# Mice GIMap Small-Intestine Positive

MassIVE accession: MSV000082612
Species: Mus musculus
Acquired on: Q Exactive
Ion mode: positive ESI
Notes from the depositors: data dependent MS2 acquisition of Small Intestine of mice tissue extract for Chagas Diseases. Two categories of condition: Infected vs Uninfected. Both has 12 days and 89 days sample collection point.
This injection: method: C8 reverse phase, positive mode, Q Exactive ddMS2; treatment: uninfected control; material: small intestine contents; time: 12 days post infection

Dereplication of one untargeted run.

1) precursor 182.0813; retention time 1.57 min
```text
91.054  27 [C7H7+ loss of C2H5NO3],
95.049  11 [C6H7O+ loss of C3H5NO2],
119.049  37 [C8H7O+ loss of CH5NO2],
123.044  47 [C7H7O2+ loss of C2H5NO],
136.076  100 [C8H10NO+ loss of CH2O2],
147.044  18 [C9H7O2+ loss of H2O + NH3],
165.055  39 [C9H9O3+ loss of NH3],
182.081  5 [precursor]
```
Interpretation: Putatively Tyrosine (C9H11NO3, [M+H]+): NC(Cc1ccc(O)cc1)C(=O)O

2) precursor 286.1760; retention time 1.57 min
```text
56.050  9 [C3H6N+],
69.070  3,
70.029  2,
70.065  100 [C4H8N+],
72.081  14 [C4H10N+],
84.044  3,
84.081  3,
86.096  37 [C5H12N+],
99.055  19 [C4H7N2O+],
110.071  3,
116.071  11 [C5H10NO2+],
127.050  24 [C5H7N2O2+],
127.087  29 [C6H11N2O+],
141.102  4 [C7H13N2O+],
143.118  3,
155.081  20 [C7H11N2O2+],
169.097  4,
172.072  4,
173.092  7 [C7H13N2O3+],
215.139  3,
229.155  7 [C11H21N2O3+ loss of C2H3NO],
240.134  28 [C11H18N3O3+ loss of C2H6O],
272.172  2,
286.176  11 [precursor]
```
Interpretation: C13H24N3O4+; most likely C13H23N3O4 as [M+H]+. No structure assigned. Confidence 0.95.
Possible structures for C13H23N3O4 [M+H]+ (probability): Gly-Pro-Ile, CCC(C)C(NC(=O)C1CCCN1C(=O)CN)C(=O)O, p=0.15; Gly-Pro-Leu, CC(C)CC(NC(=O)C1CCCN1C(=O)CN)C(=O)O, p=0.10; not listed, p=0.75

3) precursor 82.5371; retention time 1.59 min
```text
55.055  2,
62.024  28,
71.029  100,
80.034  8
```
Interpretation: Unassigned.

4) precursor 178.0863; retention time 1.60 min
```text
55.935  10,
56.050  12 [C3H6N+],
56.965  17,
60.045  11 [C2H6NO+],
72.081  27,
84.045  15 [C4H6NO+ loss of C6H6O],
88.021  33,
90.948  10,
91.054  66 [C7H7+ loss of C3H5NO2],
95.060  10,
104.049  32 [C7H6N+ loss of C3H6O2],
105.070  32 [C8H9+ loss of C2H3NO2],
110.071  33,
117.057  13 [C8H7N+•],
119.049  33 [C8H7O+ loss of C2H5NO],
120.081  17 [C8H10N+ loss of C2H2O2],
121.084  31,
131.993  17,
132.044  16 [C8H6NO+ loss of C2H6O],
132.081  100 [C9H10N+ loss of CH2O2],
136.039  18 [C7H6NO2+ loss of C3H6],
136.076  27 [C8H10NO+ loss of C2H2O],
150.055  13 [C8H8NO2+ loss of C2H4],
150.066  40,
150.092  10 [C9H12NO+ loss of CO],
160.039  93,
160.076  17 [C10H10NO+ loss of H2O],
178.086  44 [precursor]
```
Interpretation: The ion is C10H12NO2+. Confidence 0.96.

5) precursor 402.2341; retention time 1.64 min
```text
55.054  7 [C4H7+],
70.065  48 [C4H8N+],
71.069  8,
72.081  100 [C4H10N+],
75.055  8 [C2H7N2O+],
83.060  17 [C4H7N2+],
84.044  52 [C4H6NO+],
84.081  10 [C5H10N+],
86.096  89 [C5H12N+],
90.055  16 [C3H8NO2+],
101.071  35 [C4H9N2O+],
116.071  9 [C5H10NO2+],
127.087  7 [C6H11N2O+],
129.066  6 [C5H9N2O2+],
129.103  10 [C6H13N2O+],
155.081  6 [C7H11N2O2+],
157.134  27 [C8H17N2O+],
183.112  8 [C9H15N2O2+],
185.129  10 [C9H17N2O2+],
186.087  10 [C7H12N3O3+],
186.124  14 [C8H16N3O2+],
200.103  37 [C8H14N3O3+],
201.087  28 [C8H13N2O4+],
214.119  11 [C9H16N3O3+],
218.113  27 [C8H16N3O4+],
228.134  13 [C10H18N3O3+],
285.156  8 [C12H21N4O4+],
313.188  13 [C14H25N4O4+ loss of C3H7NO2]
```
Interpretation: C17H32N5O6+; most likely C17H31N5O6 as [M+H]+. No structure assigned. Confidence 0.98.
